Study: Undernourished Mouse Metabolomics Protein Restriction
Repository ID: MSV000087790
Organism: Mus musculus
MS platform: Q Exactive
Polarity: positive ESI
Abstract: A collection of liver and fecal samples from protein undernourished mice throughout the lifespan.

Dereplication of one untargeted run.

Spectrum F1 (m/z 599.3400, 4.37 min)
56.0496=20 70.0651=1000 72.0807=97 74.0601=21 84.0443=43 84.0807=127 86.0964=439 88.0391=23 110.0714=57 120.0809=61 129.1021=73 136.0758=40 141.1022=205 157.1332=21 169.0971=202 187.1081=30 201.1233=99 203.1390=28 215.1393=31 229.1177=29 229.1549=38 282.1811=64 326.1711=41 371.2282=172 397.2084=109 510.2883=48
Likely formula C27H46N6O9 ([M+H]+, ion C27H47N6O9+). Likely class: Polypeptides. Estimated probability 0.96.
Peak formulas, by exact mass: 397.2084 C18H29N4O6+; 326.1711 C15H24N3O5+; 282.1811 C14H24N3O3+; 201.1233 C9H17N2O3+; 169.0971 C8H13N2O2+; 141.1022 C7H13N2O+; 129.1021 C6H13N2O+; 120.0809 C8H10N+; 110.0714 C5H8N3+; 86.0964 C5H12N+; 84.0807 C5H10N+; 84.0443 C4H6NO+; 72.0807 C4H10N+; 70.0651 C4H8N+

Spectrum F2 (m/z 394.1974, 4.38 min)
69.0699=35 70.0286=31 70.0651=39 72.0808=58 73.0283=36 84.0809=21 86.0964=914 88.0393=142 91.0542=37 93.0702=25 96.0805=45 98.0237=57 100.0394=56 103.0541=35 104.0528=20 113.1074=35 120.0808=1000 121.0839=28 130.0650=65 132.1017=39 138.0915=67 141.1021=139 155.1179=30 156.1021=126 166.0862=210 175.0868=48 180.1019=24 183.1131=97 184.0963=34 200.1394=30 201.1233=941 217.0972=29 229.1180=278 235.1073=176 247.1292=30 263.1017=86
Likely formula C19H27N3O6 ([M+H]+, ion C19H28N3O6+). Likely class: Polypeptides. Estimated probability 0.96.
Peak formulas, by exact mass: 263.1017 C13H15N2O4+ loss of C6H13NO2; 235.1073 C12H15N2O3+ loss of C7H13NO3; 229.1180 C10H17N2O4+ loss of C9H11NO2; 201.1233 C9H17N2O3+ loss of C10H11NO3; 183.1131 C9H15N2O2+; 175.0868 C10H11N2O+; 166.0862 C9H12NO2+; 156.1021 C8H14NO2+; 141.1021 C7H13N2O+; 138.0915 C8H12NO+; 130.0650 C9H8N+; 120.0808 C8H10N+; 100.0394 C4H6NO2+; 98.0237 C4H4NO2+; 96.0805 C6H10N+; 88.0393 C3H6NO2+; 86.0964 C5H12N+; 72.0808 C4H10N+
Structure candidates for C19H27N3O6 [M+H]+, most likely first: 0.52 Asp-Ile-Phe, CCC(C)C(NC(=O)C(N)CC(=O)O)C(=O)NC(Cc1ccccc1)C(=O)O; 0.07 Asp-Leu-Phe, CC(C)CC(NC(=O)C(N)CC(=O)O)C(=O)NC(Cc1ccccc1)C(=O)O; 0.41 none of these

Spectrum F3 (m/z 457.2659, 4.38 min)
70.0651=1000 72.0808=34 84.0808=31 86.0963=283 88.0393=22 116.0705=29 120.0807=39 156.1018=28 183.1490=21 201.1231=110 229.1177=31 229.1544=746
Ion formula C21H37N4O7+; adduct and structure open. Likely class: Polypeptides. Estimated probability 1.00.
Peak formulas, by exact mass: 229.1544 C11H21N2O3+; 201.1231 C9H17N2O3+; 86.0963 C5H12N+; 70.0651 C4H8N+

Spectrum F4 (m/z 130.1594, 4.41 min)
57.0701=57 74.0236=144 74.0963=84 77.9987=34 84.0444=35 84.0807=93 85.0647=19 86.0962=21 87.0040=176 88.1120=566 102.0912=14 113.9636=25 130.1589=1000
Ion formula C8H20N+; adduct and structure open. Estimated probability 1.00.
Peak formulas, by exact mass: 130.1589 C8H20N+ (precursor); 88.1120 C5H14N+ loss of C3H6; 74.0963 C4H12N+ loss of C4H8; 57.0701 C4H9+ loss of C4H11N

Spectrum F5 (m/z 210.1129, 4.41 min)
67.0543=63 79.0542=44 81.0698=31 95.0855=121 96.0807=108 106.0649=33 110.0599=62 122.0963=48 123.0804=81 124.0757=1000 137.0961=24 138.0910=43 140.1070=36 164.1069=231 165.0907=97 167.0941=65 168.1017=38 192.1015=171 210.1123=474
Likely formula C11H15NO3 ([M+H]+, ion C11H16NO3+). Estimated probability 0.78.
Peak formulas, by exact mass: 210.1123 C11H16NO3+ (precursor); 192.1015 C11H14NO2+ loss of H2O; 165.0907 C10H13O2+ loss of CH3NO; 164.1069 C10H14NO+ loss of CH2O2; 138.0910 C8H12NO+ loss of C3H4O2; 124.0757 C7H10NO+ loss of C4H6O2; 123.0804 C8H11O+ loss of C3H5NO2; 122.0963 C8H12N+ loss of C3H4O3; 110.0599 C6H8NO+ loss of C5H8O2; 96.0807 C6H10N+ loss of C5H6O3; 95.0855 C7H11+ loss of C4H5NO3; 79.0542 C6H7+ loss of C5H9NO3; 67.0543 C5H7+ loss of C6H9NO3

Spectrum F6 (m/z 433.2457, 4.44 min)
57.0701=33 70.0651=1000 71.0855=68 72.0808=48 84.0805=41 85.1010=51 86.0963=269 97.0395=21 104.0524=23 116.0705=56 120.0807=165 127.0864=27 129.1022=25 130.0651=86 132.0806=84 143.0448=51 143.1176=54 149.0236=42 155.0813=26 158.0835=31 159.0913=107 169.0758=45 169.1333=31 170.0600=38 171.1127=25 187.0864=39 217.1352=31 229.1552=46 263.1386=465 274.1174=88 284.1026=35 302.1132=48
Likely formula C22H32N4O5 ([M+H]+, ion C22H33N4O5+). Estimated probability 0.97.
Peak formulas, by exact mass: 302.1132 C15H16N3O4+ loss of C7H17NO; 274.1174 C14H16N3O3+ loss of C8H17NO2; 263.1386 C14H19N2O3+ loss of C8H14N2O2; 229.1552 C11H21N2O3+; 169.0758 C11H9N2+; 159.0913 C10H11N2+; 149.0236 C8H5O3+; 143.1176 C7H15N2O+; 143.0448 C5H7N2O3+; 132.0806 C9H10N+; 130.0651 C9H8N+; 120.0807 C8H10N+; 116.0705 C5H10NO2+; 86.0963 C5H12N+; 85.1010 C6H13+; 84.0805 C5H10N+; 72.0808 C4H10N+; 71.0855 C5H11+; 70.0651 C4H8N+
Structure candidates for C22H32N4O5 [M+H]+, most likely first: 0.08 CCC(C)C(NC(=O)CN)C(=O)N1CCCC1C(=O)NC(Cc1ccccc1)C(=O)O (in silico); 0.03 CCC(C)C(N)C(=O)NCC(=O)N1CCCC1C(=O)NC(Cc1ccccc1)C(=O)O (in silico); 0.89 none of these

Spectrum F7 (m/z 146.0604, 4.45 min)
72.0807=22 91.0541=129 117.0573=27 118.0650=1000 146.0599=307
Ion formula C9H8NO+; adduct and structure open. Estimated probability 1.00.
Peak formulas, by exact mass: 146.0599 C9H8NO+ (precursor); 118.0650 C8H8N+ loss of CO; 91.0541 C7H7+ loss of C2HNO

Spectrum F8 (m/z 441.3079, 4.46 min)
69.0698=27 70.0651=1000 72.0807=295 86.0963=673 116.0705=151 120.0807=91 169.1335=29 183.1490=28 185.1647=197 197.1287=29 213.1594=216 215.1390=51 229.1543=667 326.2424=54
Likely formula C22H40N4O5 ([M+H]+, ion C22H41N4O5+). Likely class: Polypeptides. Estimated probability 1.00.
Peak formulas, by exact mass: 326.2424 C17H32N3O3+ loss of C5H9NO2; 229.1543 C11H21N2O3+; 215.1390 C10H19N2O3+; 213.1594 C11H21N2O2+; 185.1647 C10H21N2O+; 120.0807 C8H10N+; 116.0705 C5H10NO2+; 86.0963 C5H12N+; 72.0807 C4H10N+; 70.0651 C4H8N+

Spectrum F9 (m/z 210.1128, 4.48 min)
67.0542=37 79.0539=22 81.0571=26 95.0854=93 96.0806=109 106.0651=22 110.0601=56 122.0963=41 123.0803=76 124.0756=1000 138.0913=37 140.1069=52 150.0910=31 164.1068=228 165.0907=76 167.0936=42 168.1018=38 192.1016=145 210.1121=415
Likely formula C11H15NO3 ([M+H]+, ion C11H16NO3+). Estimated probability 0.79.
Peak formulas, by exact mass: 210.1121 C11H16NO3+ (precursor); 192.1016 C11H14NO2+ loss of H2O; 165.0907 C10H13O2+ loss of CH3NO; 164.1068 C10H14NO+ loss of CH2O2; 140.1069 C8H14NO+ loss of C3H2O2; 124.0756 C7H10NO+ loss of C4H6O2; 123.0803 C8H11O+ loss of C3H5NO2; 122.0963 C8H12N+ loss of C3H4O3; 110.0601 C6H8NO+ loss of C5H8O2; 96.0806 C6H10N+ loss of C5H6O3; 95.0854 C7H11+ loss of C4H5NO3

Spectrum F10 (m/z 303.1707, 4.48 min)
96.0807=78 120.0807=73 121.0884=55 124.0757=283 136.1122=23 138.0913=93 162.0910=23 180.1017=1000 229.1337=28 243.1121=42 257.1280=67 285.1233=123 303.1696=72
Ion formula C17H23N2O3+; adduct and structure open. Estimated probability 0.99.
Peak formulas, by exact mass: 303.1696 C17H23N2O3+ (precursor); 257.1280 C15H17N2O2+ loss of C2H6O; 243.1121 C14H15N2O2+ loss of C3H8O; 180.1017 C10H14NO2+ loss of C7H9NO; 138.0913 C8H12NO+ loss of C9H11NO2; 124.0757 C7H10NO+ loss of C10H13NO2; 120.0807 C8H10N+ loss of C9H13NO3; 96.0807 C6H10N+

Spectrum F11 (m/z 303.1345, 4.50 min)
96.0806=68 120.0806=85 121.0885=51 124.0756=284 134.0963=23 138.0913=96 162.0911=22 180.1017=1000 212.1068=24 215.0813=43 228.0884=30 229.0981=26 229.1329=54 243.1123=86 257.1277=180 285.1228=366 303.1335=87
Ion formula C16H19N2O4+; adduct and structure open. Estimated probability 0.99.
Peak formulas, by exact mass: 303.1335 C16H19N2O4+ (precursor); 285.1228 C16H17N2O3+ loss of H2O; 257.1277 C15H17N2O2+ loss of CH2O2; 243.1123 C14H15N2O2+ loss of C2H4O2; 229.1329 C14H17N2O+ loss of C2H2O3; 215.0813 C12H11N2O2+ loss of C4H8O2; 180.1017 C10H14NO2+ loss of C6H5NO2; 138.0913 C8H12NO+ loss of C8H7NO3; 124.0756 C7H10NO+ loss of C9H9NO3; 120.0806 C8H10N+ loss of C8H9NO4; 96.0806 C6H10N+

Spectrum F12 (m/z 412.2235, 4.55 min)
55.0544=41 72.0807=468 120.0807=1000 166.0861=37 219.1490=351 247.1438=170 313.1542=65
Likely formula C23H29N3O4 ([M+H]+, ion C23H30N3O4+). Estimated probability 1.00.
Peak formulas, by exact mass: 313.1542 C18H21N2O3+ loss of C5H9NO; 247.1438 C14H19N2O2+ loss of C9H11NO2; 219.1490 C13H19N2O+ loss of C10H11NO3; 120.0807 C8H10N+; 72.0807 C4H10N+; 55.0544 C4H7+
Structure candidates for C23H29N3O4 [M+H]+, most likely first: 0.30 Val-Phe-Phe, CC(C)C(N)C(=O)NC(Cc1ccccc1)C(=O)NC(Cc1ccccc1)C(=O)O; 0.04 Phe-Val-Phe, CC(C)C(NC(=O)C(N)Cc1ccccc1)C(=O)NC(Cc1ccccc1)C(=O)O; 0.66 none of these

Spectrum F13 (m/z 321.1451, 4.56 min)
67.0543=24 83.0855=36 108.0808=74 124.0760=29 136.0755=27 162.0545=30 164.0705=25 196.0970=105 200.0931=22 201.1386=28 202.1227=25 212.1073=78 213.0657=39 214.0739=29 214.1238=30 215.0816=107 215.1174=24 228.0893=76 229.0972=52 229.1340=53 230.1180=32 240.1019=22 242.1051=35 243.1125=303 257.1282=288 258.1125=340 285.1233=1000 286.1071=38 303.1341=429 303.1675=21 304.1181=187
Best ion formula, uncertain: C16H21N2O5+. Estimated probability 0.59.
Peak formulas, by exact mass: 304.1181 C16H18NO5+ loss of NH3; 303.1341 C16H19N2O4+ loss of H2O; 285.1233 C16H17N2O3+ loss of 2 H2O; 258.1125 C15H16NO3+ loss of CH5NO2; 257.1282 C15H17N2O2+ loss of CH2O2 + H2O; 243.1125 C14H15N2O2+ loss of C2H6O3; 229.1340 C14H17N2O+ loss of C2H4O4; 229.0972 C13H13N2O2+ loss of C3H8O3; 215.0816 C12H11N2O2+ loss of C4H10O3; 212.1073 C14H14NO+ loss of C2H7NO4; 196.0970 C10H14NO3+ loss of C6H7NO2; 108.0808 C7H10N+

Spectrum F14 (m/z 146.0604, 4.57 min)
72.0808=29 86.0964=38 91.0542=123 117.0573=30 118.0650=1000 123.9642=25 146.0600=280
Ion formula C9H8NO+; adduct and structure open. Estimated probability 1.00.
Peak formulas, by exact mass: 146.0600 C9H8NO+ (precursor); 118.0650 C8H8N+ loss of CO; 91.0542 C7H7+ loss of C2HNO

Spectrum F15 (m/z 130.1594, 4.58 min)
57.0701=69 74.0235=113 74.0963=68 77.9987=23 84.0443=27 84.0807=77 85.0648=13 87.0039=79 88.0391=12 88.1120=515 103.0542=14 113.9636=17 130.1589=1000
Ion formula C8H20N+; adduct and structure open. Likely class: Organonitrogen compounds. Estimated probability 1.00.
Peak formulas, by exact mass: 130.1589 C8H20N+ (precursor); 88.1120 C5H14N+ loss of C3H6; 74.0963 C4H12N+ loss of C4H8; 57.0701 C4H9+ loss of C4H11N

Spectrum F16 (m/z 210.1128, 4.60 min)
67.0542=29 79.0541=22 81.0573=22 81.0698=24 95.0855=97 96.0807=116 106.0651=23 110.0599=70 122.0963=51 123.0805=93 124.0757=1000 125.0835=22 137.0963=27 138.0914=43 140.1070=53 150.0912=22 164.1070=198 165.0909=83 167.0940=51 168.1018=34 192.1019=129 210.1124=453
Likely formula C11H15NO3 ([M+H]+, ion C11H16NO3+). Estimated probability 0.78.
Peak formulas, by exact mass: 210.1124 C11H16NO3+ (precursor); 192.1019 C11H14NO2+ loss of H2O; 165.0909 C10H13O2+ loss of CH3NO; 164.1070 C10H14NO+ loss of CH2O2; 140.1070 C8H14NO+ loss of C3H2O2; 138.0914 C8H12NO+ loss of C3H4O2; 124.0757 C7H10NO+ loss of C4H6O2; 123.0805 C8H11O+ loss of C3H5NO2; 122.0963 C8H12N+ loss of C3H4O3; 110.0599 C6H8NO+ loss of C5H8O2; 96.0807 C6H10N+ loss of C5H6O3; 95.0855 C7H11+ loss of C4H5NO3

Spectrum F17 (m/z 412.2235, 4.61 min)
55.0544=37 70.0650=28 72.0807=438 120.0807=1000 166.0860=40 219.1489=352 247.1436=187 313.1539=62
Likely formula C23H29N3O4 ([M+H]+, ion C23H30N3O4+). Estimated probability 1.00.
Peak formulas, by exact mass: 313.1539 C18H21N2O3+ loss of C5H9NO; 247.1436 C14H19N2O2+ loss of C9H11NO2; 219.1489 C13H19N2O+ loss of C10H11NO3; 120.0807 C8H10N+; 72.0807 C4H10N+
Structure candidates for C23H29N3O4 [M+H]+, most likely first: 0.30 Val-Phe-Phe, CC(C)C(N)C(=O)NC(Cc1ccccc1)C(=O)NC(Cc1ccccc1)C(=O)O; 0.04 Phe-Val-Phe, CC(C)C(NC(=O)C(N)Cc1ccccc1)C(=O)NC(Cc1ccccc1)C(=O)O; 0.66 none of these

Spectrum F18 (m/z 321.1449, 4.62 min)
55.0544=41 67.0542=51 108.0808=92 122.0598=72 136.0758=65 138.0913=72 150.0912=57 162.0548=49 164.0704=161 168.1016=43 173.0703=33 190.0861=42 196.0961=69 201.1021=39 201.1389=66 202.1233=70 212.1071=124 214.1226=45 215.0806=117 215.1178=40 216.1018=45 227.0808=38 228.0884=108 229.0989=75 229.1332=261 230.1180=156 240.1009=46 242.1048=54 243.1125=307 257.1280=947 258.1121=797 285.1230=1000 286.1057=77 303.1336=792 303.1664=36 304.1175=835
Ion formula C16H21N2O5+; adduct and structure open. Estimated probability 1.00.
Peak formulas, by exact mass: 304.1175 C16H18NO5+ loss of NH3; 303.1336 C16H19N2O4+ loss of H2O; 285.1230 C16H17N2O3+ loss of 2 H2O; 258.1121 C15H16NO3+ loss of CH5NO2; 257.1280 C15H17N2O2+ loss of CH2O2 + H2O; 243.1125 C14H15N2O2+ loss of C2H6O3; 240.1009 C15H14NO2+ loss of CH7NO3; 230.1180 C14H16NO2+ loss of C2H5NO3; 229.1332 C14H17N2O+ loss of C2H4O4; 228.0884 C13H12N2O2+•; 216.1018 C13H14NO2+ loss of C3H7NO3; 215.1178 C13H15N2O+ loss of C3H6O4; 215.0806 C12H11N2O2+ loss of C4H10O3; 214.1226 C14H16NO+ loss of C2H5NO4; 212.1071 C14H14NO+ loss of C2H7NO4; 202.1233 C13H16NO+ loss of C3H5NO4; 201.1389 C13H17N2+ loss of C3H4O5; 196.0961 C10H14NO3+ loss of C6H7NO2; 190.0861 C11H12NO2+ loss of C5H9NO3; 168.1016 C9H14NO2+ loss of C7H7NO3; 164.0704 C9H10NO2+ loss of C7H11NO3; 162.0548 C9H8NO2+ loss of C7H13NO3; 150.0912 C9H12NO+ loss of C7H9NO4; 138.0913 C8H12NO+ loss of C8H9NO4; 136.0758 C8H10NO+ loss of C8H11NO4; 122.0598 C7H8NO+ loss of C9H13NO4; 108.0808 C7H10N+; 67.0542 C5H7+; 55.0544 C4H7+
